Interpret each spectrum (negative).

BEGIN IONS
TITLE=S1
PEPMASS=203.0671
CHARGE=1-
131.046 52 C4H7N2O3- (C3H4O2 lost)
130.051 15 C5H8NO3- (C2H3NO2 lost)
114.020 55 C4H4NO3- (C3H7NO2 lost)
113.036 40 C4H5N2O2- (C3H6O3 lost)
96.009 14 C4H2NO2-
88.040 100 C3H6NO2-
87.009 18 C3H3O3-
86.025 21 C3H4NO2-
71.014 19 C3H3O2-
70.029 25 C3H4NO-
END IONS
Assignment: Ion formula C7H11N2O5-; adduct and structure open. Retention 862 s. Collision energy 77.

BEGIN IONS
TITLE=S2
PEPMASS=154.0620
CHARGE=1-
154.062 84 precursor
137.035 47 C6H5N2O2- (NH3 lost)
124.040 12
110.072 22 C5H8N3- (CO2 lost)
108.057 11 C5H6N3- (CH2O2 lost)
93.046 100 C5H5N2- (CH3NO2 lost)
81.046 19 C4H5N2- (piece *Cc1cnc[nH]1)
80.038 14 C4H4N2-•
72.009 14 C2H2NO2- (C4H6N2 lost)
67.030 17 C3H3N2- (C3H5NO2 lost)
END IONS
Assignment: [M-H]- of histidine (C6H9N3O2); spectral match. NC(Cc1cnc[nH]1)C(=O)O. (Organic acids and derivatives > Carboxylic acids and derivatives). Retention 863 s. Collision energy 77.

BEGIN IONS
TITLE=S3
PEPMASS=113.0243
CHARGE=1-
113.024 21 precursor
95.014 5 C5H3O2- (H2O lost)
86.033 6
85.029 100 C4H5O2- (CO lost)
84.022 20
79.957 14
71.014 8 C3H3O2- (C2H2O lost)
69.034 6 C4H5O- (CO2 lost)
68.995 71
57.034 20 C3H5O- (C2O2 lost)
END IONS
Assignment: Likely formula C5H6O3 ([M-H]-, ion C5H5O3-). Retention 863 s. Collision energy 77.
Chance of each structure for C5H6O3 [M-H]-: 20% CC1=C(O)C(=O)CO1 | 12% 2-hydroxypent-2-enedial, O=CCC=C(O)C=O | 4% 2-hydroxy-5-methylfuran-3-one, CC1=CC(=O)C(O)O1 | 64% none of these

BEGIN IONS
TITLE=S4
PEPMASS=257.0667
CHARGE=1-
197.045 64 C9H9O5- (C2H4O2 lost)
195.066 35 C10H11O4- (CH2O3 lost)
179.035 30 C9H7O4- (C2H6O3 lost)
157.050 37 C7H9O4-
153.056 78 C8H9O3-
111.045 30 C6H7O2-
95.050 100 C6H7O-
87.009 60 C3H3O3-
85.029 30 C4H5O2-
59.013 41 C2H3O2-
END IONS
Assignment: Ion formula C11H13O7-; adduct and structure open. Retention 867 s. Collision energy 77.

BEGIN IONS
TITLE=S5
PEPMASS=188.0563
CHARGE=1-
188.056 6 precursor
170.046 6 C7H8NO4- (H2O lost)
146.046 8 C5H8NO4- (C2H2O lost)
144.066 17 C6H10NO3- (CO2 lost)
128.035 64 C5H6NO3- (piece *CC(NC(C)=O)C(=O)O)
126.056 6 C6H8NO2- (CH2O3 lost)
102.056 100 C4H8NO2- (C3H2O3 lost)
100.077 26 C5H10NO- (C2O4 lost)
59.013 31 C2H3O2- acetate or sugar cross-ring ion
58.029 10 C2H4NO-
END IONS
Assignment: [M-H]-, C7H11NO5, CC(=O)NC(CCC(=O)O)C(=O)O, N-acetyl-dl-glutamic acid [level 2]. Class: Carboxylic acids and derivatives. Retention 870 s. Collision energy 77.

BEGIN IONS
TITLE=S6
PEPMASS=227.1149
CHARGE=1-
227.115 7 precursor
209.104 16 C9H13N4O2- (H2O lost)
183.125 3
181.110 4
131.082 7 C5H11N2O2- (C4H4N2O lost)
113.055 5
112.052 100 C4H6N3O-
80.965 7
67.030 13 C3H3N2-
END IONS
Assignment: Formula C9H16N4O3 ([M-H]-), rings plus double bonds: 4. No structure assigned. Retention 871 s. Collision energy 77.

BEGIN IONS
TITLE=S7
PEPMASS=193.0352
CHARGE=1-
113.024 49 C5H5O3- (CH4O4 lost)
103.004 11 C3H3O4- (C3H6O3 lost)
101.024 20 C4H5O3- (C2H4O4 lost)
95.014 11 C5H3O2- (CH6O5 lost)
85.029 51 C4H5O2-
75.008 9 C2H3O3-
73.029 21 C3H5O2-
72.993 100 C2HO3-
71.014 64 C3H3O2-
59.013 50 C2H3O2-
END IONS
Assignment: Likely formula C6H10O7 ([M-H]-, ion C6H9O7-). Likely class: Organooxygen compounds. Retention 874 s. Collision energy 77.
Chance of each structure for C6H10O7 [M-H]-: 31% 2,3,4,5-tetrahydroxy-6-oxohexanoic acid, O=CC(O)C(O)C(O)C(O)C(=O)O | 15% Glucuronic acid, O=C(O)C1OC(O)C(O)C(O)C1O | 4% 2,3,4-trihydroxy-3-(hydroxymethyl)-5-oxopentanoic acid, O=CC(O)C(O)(CO)C(O)C(=O)O | 50% none of these

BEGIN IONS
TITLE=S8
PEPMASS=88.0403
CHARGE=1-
88.040 100 precursor
72.993 19
71.014 31 C3H3O2- (NH3 lost)
59.013 76 C2H3O2- (CH3N lost)
58.006 8
END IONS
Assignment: Ion formula C3H6NO2-; adduct and structure open. Retention 878 s. Collision energy 77.

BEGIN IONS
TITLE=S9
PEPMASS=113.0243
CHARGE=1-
113.024 15 precursor
95.014 6 C5H3O2- (H2O lost)
86.033 6
85.029 100 C4H5O2- (CO lost)
84.021 15
83.014 4 C4H3O2- (CH2O lost)
79.957 5
71.013 5 C3H3O2- (C2H2O lost)
68.995 23
57.034 14 C3H5O- (C2O2 lost)
END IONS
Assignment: Ion formula C5H5O3-; adduct and structure open. Retention 884 s. Collision energy 77.

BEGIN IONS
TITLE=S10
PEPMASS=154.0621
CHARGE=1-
154.062 83 precursor
137.035 47 C6H5N2O2- (NH3 lost)
110.072 22 C5H8N3- (CO2 lost)
108.057 9 C5H6N3- (CH2O2 lost)
93.046 100 C5H5N2- (CH3NO2 lost)
81.046 16 C4H5N2- (piece *Cc1cnc[nH]1)
80.038 13 C4H4N2-•
72.009 14 C2H2NO2- (C4H6N2 lost)
71.014 12
67.030 15 C3H3N2- (C3H5NO2 lost)
END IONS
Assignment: Putatively histidine (C6H9N3O2, [M-H]-): NC(Cc1cnc[nH]1)C(=O)O. (Carboxylic acids and derivatives). Retention 885 s. Collision energy 77.

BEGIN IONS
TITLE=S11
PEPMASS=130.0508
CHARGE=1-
130.051 11 precursor
113.024 7 C5H5O3- (NH3 lost)
89.044 4
88.040 100 C3H6NO2- (C2H2O lost)
87.045 83 C4H7O2- (HNCO lost)
85.029 7 C4H5O2- (CH3NO lost)
71.014 3
69.034 3
58.029 11 C2H4NO- (C3H4O2 lost)
END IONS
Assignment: Ion formula C5H8NO3-; adduct and structure open. Likely class: Carboxylic acids and derivatives. Retention 889 s. Collision energy 77.

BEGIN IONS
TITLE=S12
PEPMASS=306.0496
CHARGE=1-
203.104 4
195.006 5 C5H8O6P- (piece *C1CC(O)C(COP(=O)(O)O)O1)
138.056 3
110.036 8 C4H4N3O- (piece *n1ccc(N)nc1=O)
96.969 22 H2O4P- dihydrogen phosphate
78.959 100 O3P- metaphosphate
END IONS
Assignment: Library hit: 2'-deoxycytidine 5'-monophosphate; C9H14N3O7P; [M-H]-; Nc1ccn(C2CC(O)C(COP(=O)(O)O)O2)c(=O)n1. Belongs to Nucleosides, nucleotides, and analogues > Pyrimidine nucleotides. Retention 889 s. Collision energy 77.

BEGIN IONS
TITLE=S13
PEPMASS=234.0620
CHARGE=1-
156.030 14 C6H6NO4- (C2H6O3 lost)
154.051 100 C7H8NO3- (CH4O4 lost)
124.040 19 C6H6NO2-
110.025 14 C5H4NO2-
109.017 14 C5H3NO2-•
102.056 22 C4H8NO2-
100.040 23 C4H6NO2-
87.009 41 C3H3O3-
80.965 19
75.008 14 C2H3O3-
END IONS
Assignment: Likely formula C8H13NO7 ([M-H]-, ion C8H12NO7-). Retention 893 s. Collision energy 77.

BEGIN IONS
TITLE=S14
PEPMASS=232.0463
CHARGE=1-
144.030 35 C5H6NO4- (C3H4O3 lost)
124.040 9 C6H6NO2-
100.040 85 C4H6NO2-
87.009 100 C3H3O3-
85.029 8 C4H5O2-
84.009 9 C3H2NO2-
80.965 11
79.957 16
72.045 13 C3H6NO-
71.014 8 C3H3O2-
END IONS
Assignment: Ion formula C8H10NO7-; adduct and structure open. Likely class: Carboxylic acids and derivatives. Retention 893 s. Collision energy 77.

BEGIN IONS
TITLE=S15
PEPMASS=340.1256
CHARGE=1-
113.024 30 C5H5O3-
108.045 16
101.024 43 C4H5O3-
89.024 65 C3H5O3-
87.009 17 C3H3O3-
85.029 26 C4H5O2-
80.965 19
72.993 15 C2HO3-
71.014 100 C3H3O2-
59.013 77 C2H3O2-
END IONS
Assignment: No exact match. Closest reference: Palatinose, O=C(CO)C(O)C(O)C(O)COC1OC(CO)C(O)C(O)C1O ([M-H]- 341.1089), shifted by -0.9840 (+HN -O). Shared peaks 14, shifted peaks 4. So [M-H]- of C12H23NO10. The scaffold is a hypothesis. Retention 894 s. Collision energy 77.

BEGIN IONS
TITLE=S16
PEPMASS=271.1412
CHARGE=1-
271.141 11 precursor
253.130 28 C11H17N4O3- (H2O lost)
157.081 7
156.078 100 C6H10N3O2-
155.046 7 C6H7N2O3-
154.062 27 C6H8N3O2-
139.051 8 C6H7N2O2-
131.082 20 C5H11N2O2-
111.056 14 C5H7N2O-
96.009 19 C4H2NO2-
END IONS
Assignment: Ion formula C11H19N4O4-; adduct and structure open. Likely class: Carboxylic acids and derivatives. Retention 896 s. Collision energy 77.

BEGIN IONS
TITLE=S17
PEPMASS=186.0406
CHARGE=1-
186.041 16 precursor
143.054 9
142.051 100 C6H8NO3- (CO2 lost)
114.056 6 C5H8NO2- (C2O3 lost)
END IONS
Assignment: Likely formula C7H9NO5 ([M-H]-, ion C7H8NO5-). Likely class: Carboxylic acids and derivatives. Retention 903 s. Collision energy 77.
Chance of each structure for C7H9NO5 [M-H]-: 18% 6-oxopiperidine-2,4-dicarboxylic acid, O=C1CC(C(=O)O)CC(C(=O)O)N1 | 7% 6-oxopiperidine-2,3-dicarboxylic acid, O=C1CCC(C(=O)O)C(C(=O)O)N1 | 4% O=C(O)C(=O)C1CNC(C(=O)O)C1 (in silico) | 71% none of these

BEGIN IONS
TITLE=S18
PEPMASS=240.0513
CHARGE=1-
125.044 7
124.040 100 C6H6NO2-
115.004 8 C4H3O4-
95.033 5
94.030 76 C5H4NO-
71.014 8 C3H3O2-
66.035 26 C4H4N-
END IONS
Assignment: Likely formula C10H11NO6 ([M-H]-, ion C10H10NO6-). Likely class: Carboxylic acids and derivatives. Retention 904 s. Collision energy 77.
Chance of each structure for C10H11NO6 [M-H]-: 16% O=Cc1ccc(CO)n1C(CC(=O)O)C(=O)O (in silico) | 3% O=C(O)CC(C(=O)O)n1cccc1C(=O)CO (in silico) | 81% none of these

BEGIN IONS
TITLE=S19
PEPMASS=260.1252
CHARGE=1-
225.088 53 C10H13N2O4- (H2O + NH3 lost)
199.108 24 C9H15N2O3- (CH3NO2 lost)
181.098 47 C9H13N2O2- (CH5NO3 lost)
145.098 100 C6H13N2O2-
113.036 61 C4H5N2O2-
98.025 32 C4H4NO2-
96.009 67 C4H2NO2-
80.965 25
80.917 28
79.957 35
END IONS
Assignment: Best ion formula, uncertain: C10H18N3O5-. Retention 904 s. Collision energy 77.
Chance of each structure for C10H19N3O5 [M-H]-: 21% Alpha-Aspartyl-lysine, NCCCCC(NC(=O)C(N)CC(=O)O)C(=O)O | 5% N6-beta-Aspartyllysine, NC(CCCCNC(=O)CC(N)C(=O)O)C(=O)O | 4% Aspartylysine, NCCCCC(NC(=O)CC(N)C(=O)O)C(=O)O | 3% COC(=O)CC(N)C(=O)NC(CCCN)C(=O)O (in silico) | 67% none of these

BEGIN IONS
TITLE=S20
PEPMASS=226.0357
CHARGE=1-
226.037 8 precursor
182.046 37 C8H8NO4- (CO2 lost)
152.035 9 C7H6NO3- (C2H2O3 lost)
138.056 21 C7H8NO2- (C2O4 lost)
120.045 48 C7H6NO-
112.051 8
109.049 6
108.045 100 C6H6NO-
80.965 48
79.957 20
END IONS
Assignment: Likely formula C9H9NO6 ([M-H]-, ion C9H8NO6-). Retention 907 s. Collision energy 77.

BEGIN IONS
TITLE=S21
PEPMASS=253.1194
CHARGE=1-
125.044 7
124.040 100 C6H6NO2-
96.045 11 C5H6NO-
94.030 20 C5H4NO-
80.965 7
79.957 4
72.993 4
71.014 4
END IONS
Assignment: Likely formula C12H18N2O4 ([M-H]-, ion C12H17N2O4-). Retention 908 s. Collision energy 77.
Chance of each structure for C12H18N2O4 [M-H]-: 8% pyrraline, NC(CCCCn1c(C=O)ccc1CO)C(=O)O | 3% O=Cc1ccc(CO)n1CCCC(=O)NCCO (in silico) | 89% none of these

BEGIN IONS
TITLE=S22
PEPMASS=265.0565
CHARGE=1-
144.030 29
136.088 6
118.041 8
111.009 100 C5H3O3-
102.056 23
87.009 25 C3H3O3-
85.029 12 C4H5O2-
80.965 13
71.014 7 C3H3O2-
59.013 12 C2H3O2-
END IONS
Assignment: Ion formula C9H13O9-; adduct and structure open. Likely class: Carboxylic acids and derivatives. Retention 908 s. Collision energy 77.

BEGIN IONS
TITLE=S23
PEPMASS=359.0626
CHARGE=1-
128.035 5
113.024 7 C5H5O3-
101.024 8 C4H5O3-
89.024 16 C3H5O3-
86.033 5
85.029 100 C4H5O2-
80.965 5
71.014 27 C3H3O2-
59.013 23 C2H3O2-
57.034 8 C3H5O-
END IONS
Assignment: Likely formula C14H16O11 ([M-H]-, ion C14H15O11-). Likely class: Organooxygen compounds. Retention 908 s. Collision energy 77.
Chance of each structure for C14H16O11 [M-H]-: 19% COc1cc(C(=O)OC(C(=O)O)C(O)C(O)C(O)C(=O)O)ccc1O (in silico) | 81% none of these

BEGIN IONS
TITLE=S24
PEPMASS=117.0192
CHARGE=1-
117.019 19 precursor
100.926 12
99.926 95
99.009 8 C4H3O3- (H2O lost)
74.033 4
74.024 7
73.029 100 C3H5O2- (CO2 lost)
72.969 9
72.009 5
60.993 40 CHO3- (C3H4O lost)
END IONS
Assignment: Ion formula C4H5O4-; adduct and structure open. Retention 910 s. Collision energy 77.

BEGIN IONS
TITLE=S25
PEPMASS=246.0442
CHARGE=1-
183.066 57 C9H11O4- (HNOS lost)
168.066 100 C8H10NO3- (CH2O2S lost)
158.064 65 C7H12NOS- (C2O4 lost)
153.056 74 C8H9O3- (CH3NO2S lost)
141.067 63
102.056 71 C4H8NO2-
89.007 57 C3H5OS-
87.009 60 C3H3O3-
74.025 67 C2H4NO2-
72.993 60 C2HO3-
END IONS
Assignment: Best ion formula, uncertain: C9H12NO5S-. Retention 911 s. Collision energy 77.

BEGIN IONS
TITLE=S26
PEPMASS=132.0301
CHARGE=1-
132.030 32 precursor
115.004 24 C4H3O4- (NH3 lost)
114.020 5 C4H4NO3- (H2O lost)
89.044 4
88.040 100 C3H6NO2- (CO2 lost)
71.014 18 C3H3O2- (CH3NO2 lost)
END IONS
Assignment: Ion formula C4H6NO4-; adduct and structure open. Likely class: Carboxylic acids and derivatives. Retention 914 s. Collision energy 77.

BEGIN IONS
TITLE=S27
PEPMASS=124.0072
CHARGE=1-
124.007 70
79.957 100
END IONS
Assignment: [M-H]- of C2H7NO3S: Taurine, NCCS(=O)(=O)O. Likely class: Organic sulfonic acids and derivatives. Retention 914 s. Collision energy 77.
Chance of each structure for C2H7NO3S [M-H]-: 95% Taurine, NCCS(=O)(=O)O | 5% none of these

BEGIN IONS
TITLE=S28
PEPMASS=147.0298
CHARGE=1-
147.030 37 precursor
129.019 16 C5H5O4- (H2O lost)
128.035 12
103.040 12 C4H7O3- (CO2 lost)
102.056 36
89.024 7
87.009 100 C3H3O3- (C2H4O2 lost)
85.029 66 C4H5O2- (CH2O3 lost)
75.008 11
57.034 13 C3H5O- (C2H2O4 lost)
END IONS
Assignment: Level 2: Citramalic acid | C5H8O5 | [M-H]- | CC(O)(CC(=O)O)C(=O)O. Belongs to Fatty Acyls. Retention 915 s. Collision energy 77.

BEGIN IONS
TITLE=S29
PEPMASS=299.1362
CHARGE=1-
281.126 46 C12H17N4O4- (H2O lost)
207.089 40 C9H11N4O2- (C3H8O3 lost)
195.089 100 C8H11N4O2-
184.073 92 C7H10N3O3-
166.062 53 C7H8N3O2-
131.082 79 C5H11N2O2-
110.036 68 C4H4N3O-
98.036 86 C3H4N3O-
96.020 54 C3H2N3O-
73.029 75 C3H5O2-
END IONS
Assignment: Best ion formula, uncertain: C12H19N4O5-. Retention 915 s. Collision energy 77.

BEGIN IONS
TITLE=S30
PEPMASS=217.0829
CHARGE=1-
145.050 47 C6H9O4- (C2H4N2O lost)
140.035 45 C6H6NO3- (C2H7NO2 lost)
129.056 22 C6H9O3- (C2H4N2O2 lost)
127.040 52 C6H7O3- (C2H6N2O2 lost)
111.045 26 C6H7O2-
96.045 100 C5H6NO-
88.040 42 C3H6NO2-
87.009 27 C3H3O3-
69.034 31 C4H5O-
59.013 29 C2H3O2-
END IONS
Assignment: Likely formula C8H14N2O5 ([M-H]-, ion C8H13N2O5-). Retention 915 s. Collision energy 77.

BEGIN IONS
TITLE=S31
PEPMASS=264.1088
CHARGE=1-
144.030 100 C5H6NO4-
129.019 12 C5H5O4-
111.009 89 C5H3O3-
102.056 75 C4H8NO2-
100.040 13 C4H6NO2-
87.009 22 C3H3O3-
85.029 15 C4H5O2-
80.965 14
71.014 12 C3H3O2-
59.013 17 C2H3O2-
END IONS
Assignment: Likely formula C10H19NO7 ([M-H]-, ion C10H18NO7-). Retention 915 s. Collision energy 77.

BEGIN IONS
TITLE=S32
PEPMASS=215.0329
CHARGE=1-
154.012 7
152.996 6 C3H6O5P- (C2H6O2 lost)
140.012 27
78.959 100 O3P-
71.014 4 C3H3O2-
END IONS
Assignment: Likely formula C5H13O7P ([M-H]-, ion C5H12O7P-). Retention 919 s. Collision energy 77.
Chance of each structure for C5H13O7P [M-H]-: 30% 2-C-Methylerythritol 4-phosphate, CC(O)(CO)C(O)COP(=O)(O)O | 8% 1-hydroxy-pentane-3,4-diol-5-phosphate, O=P(O)(O)OCC(O)C(O)CCO | 7% [2-hydroxy-3-(2-hydroxyethoxy)propyl] dihydrogen phosphate, O=P(O)(O)OCC(O)COCCO | 5% 2,3-dihydroxypropyl 2-hydroxyethyl hydrogen phosphate, O=P(O)(OCCO)OCC(O)CO | 50% none of these

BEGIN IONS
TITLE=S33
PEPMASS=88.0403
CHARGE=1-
88.040 100 precursor
72.993 33
71.014 53 C3H3O2- (NH3 lost)
59.013 97 C2H3O2- (CH3N lost)
58.006 14
END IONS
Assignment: Ion formula C3H6NO2-; adduct and structure open. May be an in-source fragment. Retention 922 s. Collision energy 77.

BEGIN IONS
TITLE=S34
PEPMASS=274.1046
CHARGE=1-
154.014 100 C6H4NO4-
145.098 90 C6H13N2O2-
145.062 75 C5H9N2O3-
139.040 90 C7H7O3-
128.035 57 C5H6NO3-
127.051 84 C5H7N2O2-
97.041 63 C4H5N2O-
94.030 79 C5H4NO-
80.965 81
71.014 65 C3H3O2-
END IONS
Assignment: Likely formula C10H17N3O6 ([M-H]-, ion C10H16N3O6-). Retention 923 s. Collision energy 77.

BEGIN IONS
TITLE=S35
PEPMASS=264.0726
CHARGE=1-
264.072 8 precursor
144.030 77 C5H6NO4-
129.019 11 C5H5O4-
111.009 14 C5H3O3-
102.056 100 C4H8NO2-
100.040 11 C4H6NO2-
85.029 10 C4H5O2-
80.965 7
71.014 10 C3H3O2-
59.013 12 C2H3O2-
END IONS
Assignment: Likely formula C9H15NO8 ([M-H]-, ion C9H14NO8-). Retention 927 s. Collision energy 77.

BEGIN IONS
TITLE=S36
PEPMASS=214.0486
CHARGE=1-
214.049 6 precursor
152.996 7 C3H6O5P- (C2H7NO lost)
140.012 30 C2H7NO4P- (C3H6O2 lost)
78.959 100 O3P-
END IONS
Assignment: Ion formula C5H13NO6P-; adduct and structure open. Likely class: Glycerophospholipids. Retention 931 s. Collision energy 77.

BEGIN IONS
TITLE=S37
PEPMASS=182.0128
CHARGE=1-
182.013 5 precursor
138.023 18 C3H8NO3S- (CO2 lost)
124.007 3
108.996 10 C2H5O3S- (C2H3NO2 lost)
94.030 4
80.965 7 HO3S-
79.957 100
78.959 3
66.035 4
END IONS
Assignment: Likely formula C4H9NO5S ([M-H]-, ion C4H8NO5S-). Retention 934 s. Collision energy 77.

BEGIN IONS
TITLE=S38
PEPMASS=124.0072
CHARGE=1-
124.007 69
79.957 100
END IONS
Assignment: [M-H]- of C2H7NO3S: Taurine, NCCS(=O)(=O)O. Likely class: Organic sulfonic acids and derivatives. Retention 937 s. Collision energy 77.
Chance of each structure for C2H7NO3S [M-H]-: 94% Taurine, NCCS(=O)(=O)O | 6% none of these

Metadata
Study organism: Mus musculus
Acquired on: Thermo Q Exactive Orbitrap
Preparation in this study: Stool homogenized in 50% acetonitrile, extracted with cold methanol containing labelled internal standards; 10 uL injected on HILIC (ZIC-pHILIC) LC-MS, Q Exactive Orbitrap, full scan with polarity switching, 85-1275 m/z; IDEOM processing.
Sample: chromatography: HILIC; Merck SeQuant ZIC-pHILIC (150 x 2.1mm,5um); material: Feces
Study: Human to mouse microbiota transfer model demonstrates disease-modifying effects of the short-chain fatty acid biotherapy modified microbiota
